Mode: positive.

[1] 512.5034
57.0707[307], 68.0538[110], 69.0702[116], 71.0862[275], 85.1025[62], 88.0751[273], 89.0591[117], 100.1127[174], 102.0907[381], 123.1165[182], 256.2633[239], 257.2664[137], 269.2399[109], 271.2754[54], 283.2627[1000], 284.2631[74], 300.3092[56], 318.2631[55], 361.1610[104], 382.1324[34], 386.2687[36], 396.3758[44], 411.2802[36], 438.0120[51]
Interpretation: Fragments: 283.2627 C18H35O2+, 57.0707 C4H9+. Composition C32H66NO3+; not identified further. Elutes at 421 s.

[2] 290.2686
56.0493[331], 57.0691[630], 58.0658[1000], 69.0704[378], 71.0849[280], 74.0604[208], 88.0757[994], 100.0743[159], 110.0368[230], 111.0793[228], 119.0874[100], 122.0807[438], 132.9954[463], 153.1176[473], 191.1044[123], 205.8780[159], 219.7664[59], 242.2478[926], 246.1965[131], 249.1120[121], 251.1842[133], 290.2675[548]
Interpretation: Main product ions: 242.2478 C15H32NO+, 88.0757 C4H10NO+, 58.0658 C3H8N+. Composition C16H36NO3+; not identified further. Elutes at 299 s.
Candidates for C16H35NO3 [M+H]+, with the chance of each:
0.30 N,N-bis(2-hydroxyethyl)dodecan-1-amine oxide, CCCCCCCCCCCC[N+]([O-])(CCO)CCO
0.70 not listed

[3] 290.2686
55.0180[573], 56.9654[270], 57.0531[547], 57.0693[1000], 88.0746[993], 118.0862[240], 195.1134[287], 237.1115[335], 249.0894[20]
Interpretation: Assigned ions: 118.0862 C5H12NO2+, 88.0746 C4H10NO+, 57.0693 C4H9+, 55.0180 C3H3O+. Ion C16H36NO3+, likely [M+H]+ of C16H35NO3; structure open. Elutes at 376 s.
Candidates, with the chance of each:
0.15 hydroxyhexadecanoate, CCCCCCCCCCCCCCC(O)C(=O)O as [M+NH4]+
0.04 3-[2-hydroxydodecyl(methyl)amino]propane-1,2-diol, CCCCCCCCCCC(O)CN(C)CC(O)CO as [M+H]+
0.81 not listed

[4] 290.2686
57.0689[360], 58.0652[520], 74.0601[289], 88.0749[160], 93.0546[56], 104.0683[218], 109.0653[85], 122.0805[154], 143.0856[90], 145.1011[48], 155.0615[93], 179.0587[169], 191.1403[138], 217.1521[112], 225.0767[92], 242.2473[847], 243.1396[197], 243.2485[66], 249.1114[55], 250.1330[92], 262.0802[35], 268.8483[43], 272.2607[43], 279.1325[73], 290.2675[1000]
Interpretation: Fragment formulas: 242.2473 C15H32NO+, 58.0652 C3H8N+, 57.0689 C4H9+. Composition C16H36NO3+; not identified further. Elutes at 405 s.

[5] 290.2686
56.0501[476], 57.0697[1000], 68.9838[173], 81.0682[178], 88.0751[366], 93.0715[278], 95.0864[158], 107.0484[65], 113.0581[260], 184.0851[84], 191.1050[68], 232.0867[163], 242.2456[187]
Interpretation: Fragment formulas: 57.0697 C4H9+, 56.0501 C3H6N+. Composition C16H36NO3+; not identified further. Elutes at 336 s.
Candidates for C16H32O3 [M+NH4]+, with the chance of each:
0.11 hydroxyhexadecanoate, CCCCCCCCCCCCCCC(O)C(=O)O
0.04 hexadecaneperoxoic acid, CCCCCCCCCCCCCCCC(=O)OO
0.85 not listed

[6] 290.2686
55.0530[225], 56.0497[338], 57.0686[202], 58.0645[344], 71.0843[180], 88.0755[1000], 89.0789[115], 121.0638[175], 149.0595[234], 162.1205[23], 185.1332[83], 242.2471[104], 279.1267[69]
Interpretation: Main product ions: 88.0755 C4H10NO+, 58.0645 C3H8N+, 56.0497 C3H6N+. Composition C16H36NO3+; not identified further. Likely class: Organonitrogen compounds. Elutes at 407 s.
Candidates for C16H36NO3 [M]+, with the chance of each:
0.30 dodecyl-hydroxy-bis(2-hydroxyethyl)azanium, CCCCCCCCCCCC[N+](O)(CCO)CCO
0.70 not listed

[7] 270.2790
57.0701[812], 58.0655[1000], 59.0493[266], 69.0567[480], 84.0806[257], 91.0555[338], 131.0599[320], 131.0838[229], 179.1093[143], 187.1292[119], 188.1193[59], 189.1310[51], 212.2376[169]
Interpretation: Fragment formulas: 59.0493 C3H7O+, 58.0655 C3H8N+, 57.0701 C4H9+. Composition C17H36NO+; not identified further. Elutes at 284 s.

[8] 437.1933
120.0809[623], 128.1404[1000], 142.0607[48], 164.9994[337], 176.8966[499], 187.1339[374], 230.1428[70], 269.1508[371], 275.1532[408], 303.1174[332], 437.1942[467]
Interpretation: Not annotated. Elutes at 386 s.

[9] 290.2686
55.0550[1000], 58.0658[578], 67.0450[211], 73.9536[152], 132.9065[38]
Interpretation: Peaks explained: 58.0658 C3H8N+, 55.0550 C4H7+. Composition C16H36NO3+; not identified further. Elutes at 371 s.
Candidates, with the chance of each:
0.26 14-hydroxytetradecyl acetate, CC(=O)OCCCCCCCCCCCCCCO as [M+NH4]+
0.18 16-hydroxypalmitic acid, O=C(O)CCCCCCCCCCCCCCCO as [M+NH4]+
0.04 CCC(C)(CCOC)OCCC(C)(CC)OCCCN as [M+H]+
0.52 not listed

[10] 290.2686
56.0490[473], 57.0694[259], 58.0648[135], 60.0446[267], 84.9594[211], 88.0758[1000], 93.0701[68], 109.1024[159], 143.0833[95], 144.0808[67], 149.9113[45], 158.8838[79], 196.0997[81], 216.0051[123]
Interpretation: Main product ions: 88.0758 C4H10NO+, 60.0446 C2H6NO+, 57.0694 C4H9+, 56.0490 C3H6N+. Composition C16H36NO3+; not identified further. Elutes at 413 s.

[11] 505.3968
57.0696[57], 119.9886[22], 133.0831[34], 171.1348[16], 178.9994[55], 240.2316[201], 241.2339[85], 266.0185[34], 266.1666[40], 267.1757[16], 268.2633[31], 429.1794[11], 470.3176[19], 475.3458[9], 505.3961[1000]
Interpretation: No confident match or formula. Elutes at 382 s.

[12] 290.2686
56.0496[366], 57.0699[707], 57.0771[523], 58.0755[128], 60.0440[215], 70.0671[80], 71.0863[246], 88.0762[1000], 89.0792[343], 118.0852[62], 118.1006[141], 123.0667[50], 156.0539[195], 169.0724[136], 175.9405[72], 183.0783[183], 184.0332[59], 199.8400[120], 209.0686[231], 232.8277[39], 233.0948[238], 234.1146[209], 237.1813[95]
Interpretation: Composition C16H36NO3+; not identified further. Elutes at 400 s.

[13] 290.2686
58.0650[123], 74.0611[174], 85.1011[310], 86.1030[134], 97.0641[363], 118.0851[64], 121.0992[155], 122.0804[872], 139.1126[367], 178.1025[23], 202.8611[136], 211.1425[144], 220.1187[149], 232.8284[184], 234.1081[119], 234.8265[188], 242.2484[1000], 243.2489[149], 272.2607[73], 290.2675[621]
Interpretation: Fragment formulas: 242.2484 C15H32NO+, 139.1126 C9H15O+, 122.0804 C4H12NO3+, 97.0641 C6H9O+, 85.1011 C6H13+, 58.0650 C3H8N+. Composition C16H36NO3+; not identified further. Elutes at 345 s.

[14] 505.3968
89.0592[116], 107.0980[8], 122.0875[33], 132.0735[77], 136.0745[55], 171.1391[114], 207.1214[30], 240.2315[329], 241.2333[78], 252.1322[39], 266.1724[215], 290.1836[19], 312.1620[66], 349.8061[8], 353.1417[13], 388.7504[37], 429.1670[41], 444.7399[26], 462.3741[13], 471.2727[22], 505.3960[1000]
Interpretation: Unassigned. Elutes at 384 s.

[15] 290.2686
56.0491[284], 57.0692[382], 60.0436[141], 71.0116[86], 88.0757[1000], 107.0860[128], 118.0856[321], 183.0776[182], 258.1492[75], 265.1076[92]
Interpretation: Main product ions: 118.0856 C5H12NO2+, 88.0757 C4H10NO+, 57.0692 C4H9+, 56.0491 C3H6N+. Composition C16H36NO3+; not identified further. Likely class: Organonitrogen compounds. Elutes at 371 s.
Candidates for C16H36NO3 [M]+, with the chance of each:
0.30 dodecyl-hydroxy-bis(2-hydroxyethyl)azanium, CCCCCCCCCCCC[N+](O)(CCO)CCO
0.70 not listed

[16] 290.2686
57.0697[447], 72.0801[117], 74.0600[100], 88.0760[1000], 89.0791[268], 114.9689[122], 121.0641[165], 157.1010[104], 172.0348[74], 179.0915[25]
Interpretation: Fragments: 88.0760 C4H10NO+, 74.0600 C3H8NO+, 72.0801 C4H10N+, 57.0697 C4H9+. Composition C16H36NO3+; not identified further. Likely class: Organonitrogen compounds. Elutes at 287 s.
Candidates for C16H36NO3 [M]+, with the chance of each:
0.30 dodecyl-hydroxy-bis(2-hydroxyethyl)azanium, CCCCCCCCCCCC[N+](O)(CCO)CCO
0.70 not listed

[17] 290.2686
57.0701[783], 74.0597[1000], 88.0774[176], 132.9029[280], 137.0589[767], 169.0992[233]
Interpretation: Main product ions: 74.0597 C3H8NO+, 57.0701 C4H9+. Ion C16H36NO3+, likely [M+H]+ of C16H35NO3; structure open. Elutes at 279 s.
Candidates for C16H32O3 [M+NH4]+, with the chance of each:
0.11 hydroxyhexadecanoate, CCCCCCCCCCCCCCC(O)C(=O)O
0.89 not listed

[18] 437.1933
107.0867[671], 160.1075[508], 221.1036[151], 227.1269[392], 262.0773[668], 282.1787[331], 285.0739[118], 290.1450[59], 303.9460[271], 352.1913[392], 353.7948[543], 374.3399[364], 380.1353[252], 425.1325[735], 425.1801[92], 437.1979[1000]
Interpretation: Unknown. Elutes at 398 s.

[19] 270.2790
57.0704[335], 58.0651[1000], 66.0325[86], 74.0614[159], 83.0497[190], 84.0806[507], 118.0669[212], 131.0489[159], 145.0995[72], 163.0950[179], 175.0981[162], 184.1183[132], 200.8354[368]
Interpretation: Peaks explained: 84.0806 C5H10N+, 58.0651 C3H8N+, 57.0704 C4H9+. Composition C17H36NO+; not identified further. Elutes at 285 s.

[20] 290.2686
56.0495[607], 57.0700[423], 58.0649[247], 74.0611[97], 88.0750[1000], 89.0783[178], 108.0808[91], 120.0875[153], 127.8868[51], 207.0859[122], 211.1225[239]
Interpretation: Peaks explained: 88.0750 C4H10NO+, 58.0649 C3H8N+, 57.0700 C4H9+, 56.0495 C3H6N+. Composition C16H36NO3+; not identified further. Elutes at 298 s.

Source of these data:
Species: Tunicata
Mass spectrometer: 6545 Q-TOF LC/MS
Study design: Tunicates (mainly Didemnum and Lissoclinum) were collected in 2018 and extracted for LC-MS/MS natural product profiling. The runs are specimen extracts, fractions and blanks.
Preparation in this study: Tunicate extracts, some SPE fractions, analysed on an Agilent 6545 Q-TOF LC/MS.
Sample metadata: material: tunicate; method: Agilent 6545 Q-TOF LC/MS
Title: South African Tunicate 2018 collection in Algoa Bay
